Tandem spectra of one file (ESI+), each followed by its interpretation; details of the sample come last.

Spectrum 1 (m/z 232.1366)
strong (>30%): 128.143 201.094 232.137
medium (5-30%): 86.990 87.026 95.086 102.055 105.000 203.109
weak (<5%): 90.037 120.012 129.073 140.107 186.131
Tentative composition C11H22NO2S+. Observed at 3.0 min.
Peaks: 86.990 C3H3OS+; 87.026 C4H7S+; 95.086 C7H11+; 102.055 C4H8NO2+; 105.000 C3H5O2S+; 128.143 C8H18N+; 186.131 C10H20NS+ (loss of CH2O2); 201.094 C10H17O2S+ (loss of CH5N); 203.109 C10H19O2S+ (loss of CH3N); 232.137 C11H22NO2S+ precursor

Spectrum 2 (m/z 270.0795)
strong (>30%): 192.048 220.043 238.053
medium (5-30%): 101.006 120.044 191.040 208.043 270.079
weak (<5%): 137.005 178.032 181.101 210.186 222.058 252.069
Ion C12H16NO4S+, likely [M+H]+ of C12H15NO4S; structure open. Observed at 3.0 min.
Peaks: 101.006 C4H5OS+; 120.044 C7H6NO+; 137.005 C7H5OS+; 192.048 C10H10NOS+ (loss of C2H6O3); 208.043 C10H10NO2S+ (loss of C2H6O2); 220.043 C11H10NO2S+ (loss of CH6O2); 238.053 C11H12NO3S+ (loss of CH4O); 270.079 C12H16NO4S+ precursor

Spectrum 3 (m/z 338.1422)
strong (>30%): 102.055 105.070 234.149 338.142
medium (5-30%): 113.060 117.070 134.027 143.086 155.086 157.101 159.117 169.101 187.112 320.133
Ion formula C17H24NO4S+; adduct and structure open. Observed at 3.1 min.
Peaks: 102.055 C4H8NO2+; 105.070 C8H9+; 113.060 C6H9O2+; 117.070 C9H9+; 134.027 C4H8NO2S+; 143.086 C11H11+; 155.086 C12H11+; 157.101 C12H13+; 159.117 C12H15+; 169.101 C13H13+; 187.112 C13H15O+; 234.149 C14H20NO2+; 338.142 C17H24NO4S+ precursor

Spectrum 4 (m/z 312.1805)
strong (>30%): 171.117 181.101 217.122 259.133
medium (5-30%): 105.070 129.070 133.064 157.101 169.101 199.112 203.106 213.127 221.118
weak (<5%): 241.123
Ion C16H26NO5+, likely [M+NH4]+ of C16H22O5; structure open. Observed at 3.1 min.
Peaks: 105.070 C8H9+; 129.070 C10H9+; 133.064 C9H9O+; 157.101 C12H13+; 169.101 C13H13+; 171.117 C13H15+; 181.101 C14H13+; 199.112 C14H15O+; 203.106 C13H15O2+; 213.127 C15H17O+ (loss of CH9NO4); 217.122 C14H17O2+ (loss of C2H9NO3); 221.118 C13H17O3+ (loss of C3H9NO2); 241.123 C16H17O2+ (loss of H9NO3); 259.133 C16H19O3+ (loss of 2 H2O + NH3)

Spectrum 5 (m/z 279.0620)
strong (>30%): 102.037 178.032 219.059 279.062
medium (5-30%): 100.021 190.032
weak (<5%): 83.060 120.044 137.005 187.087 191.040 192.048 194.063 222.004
Ion C13H15N2OS2+, likely [M+H]+ of C13H14N2OS2; structure open. Observed at 3.1 min.
Peaks: 100.021 C4H6NS+; 102.037 C4H8NS+; 178.032 C9H8NOS+; 190.032 C10H8NOS+ (loss of C3H7NS); 219.059 C11H11N2OS+ (loss of C2H4S); 222.004 C10H8NOS2+ (loss of C3H7N); 279.062 C13H15N2OS2+ precursor

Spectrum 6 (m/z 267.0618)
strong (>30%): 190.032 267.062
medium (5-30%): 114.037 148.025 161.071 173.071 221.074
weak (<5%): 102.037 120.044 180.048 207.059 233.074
Ion C12H15N2OS2+, likely [M+H]+ of C12H14N2OS2; structure open. Observed at 3.1 min.
Ranked candidates for C12H14N2OS2 [M+H]+: Oc1ccccc1C1=NC(C2NCCS2)CS1 (in silico), p=15%; none of these, p=85%
Peaks: 114.037 C5H8NS+; 148.025 C5H10NS2+; 161.071 C9H9N2O+; 173.071 C10H9N2O+ (loss of C2H6S2); 190.032 C10H8NOS+ (loss of C2H7NS); 221.074 C11H13N2OS+ (loss of CH2S); 267.062 C12H15N2OS2+ precursor

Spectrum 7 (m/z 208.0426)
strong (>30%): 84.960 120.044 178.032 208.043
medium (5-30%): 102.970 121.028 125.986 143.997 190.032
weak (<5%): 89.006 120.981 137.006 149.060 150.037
Ion formula C10H10NO2S+; adduct and structure open. Observed at 3.1 min.
Peaks: 89.006 C3H5OS+; 120.044 C7H6NO+ (loss of C3H4OS); 121.028 C7H5O2+ (loss of C3H5NS); 137.006 C7H5OS+ (loss of C3H5NO); 178.032 C9H8NOS+ (loss of CH2O); 190.032 C10H8NOS+ (loss of H2O); 208.043 C10H10NO2S+ precursor

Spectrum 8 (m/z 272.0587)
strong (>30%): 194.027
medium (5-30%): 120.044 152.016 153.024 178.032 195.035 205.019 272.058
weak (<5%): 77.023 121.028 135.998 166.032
Best formula C11H13NO5S as [M+H]+; not identified further. Observed at 3.1 min.
Peaks: 120.044 C7H6NO+; 152.016 C7H6NOS+; 153.024 C7H7NOS+•; 178.032 C9H8NOS+ (loss of C2H6O4); 194.027 C9H8NO2S+ (loss of C2H6O3); 272.058 C11H14NO5S+ precursor

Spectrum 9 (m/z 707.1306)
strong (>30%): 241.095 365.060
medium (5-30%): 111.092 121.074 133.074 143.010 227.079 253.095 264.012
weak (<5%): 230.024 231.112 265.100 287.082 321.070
Unknown. Observed at 3.1 min.

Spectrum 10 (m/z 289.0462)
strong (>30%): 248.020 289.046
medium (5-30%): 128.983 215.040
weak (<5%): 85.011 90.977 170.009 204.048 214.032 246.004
Ion formula C14H13N2OS2+; adduct and structure open. Likely class: Azoles. Observed at 3.2 min.
Peaks: 128.983 C5H5S2+; 215.040 C12H9NOS+•; 248.020 C12H10NOS2+ (loss of C2H3N); 289.046 C14H13N2OS2+ precursor

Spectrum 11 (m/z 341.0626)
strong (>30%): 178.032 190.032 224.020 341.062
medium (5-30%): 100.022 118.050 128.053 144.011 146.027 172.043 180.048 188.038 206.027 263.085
Ion C14H17N2O4S2+, likely [M+H]+ of C14H16N2O4S2; structure open. Likely class: Carboxylic acids and derivatives. Observed at 3.2 min.
Peaks: 100.022 C4H6NS+; 118.050 C4H8NO3+; 128.053 C6H10NS+; 144.011 C5H6NO2S+; 146.027 C5H8NO2S+; 172.043 C7H10NO2S+; 178.032 C9H8NOS+; 180.048 C9H10NOS+; 188.038 C7H10NO3S+; 190.032 C10H8NOS+; 206.027 C10H8NO2S+; 224.020 C10H10NOS2+; 263.085 C13H15N2O2S+ (loss of CH2O2S); 341.062 C14H17N2O4S2+ precursor

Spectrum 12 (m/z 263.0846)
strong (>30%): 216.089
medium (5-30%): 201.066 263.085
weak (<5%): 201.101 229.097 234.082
Tentative composition C13H15N2O2S+. Observed at 3.3 min.
Peaks: 201.066 C11H9N2O2+ (loss of C2H6S); 216.089 C12H12N2O2+•; 263.085 C13H15N2O2S+ precursor

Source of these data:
Organism or sample type: Pseudomonas
MS platform: Q Exactive
Preparation in this study: Crude Pseudomonas extract fractionated by SPE (20-100%) and numbered chromatographic fractions; LC-MS/MS on a Q Exactive.
Fraction: 7
Project: Fractions Pseudomonas
Tags: Bioactivity guided fractionation
MassIVE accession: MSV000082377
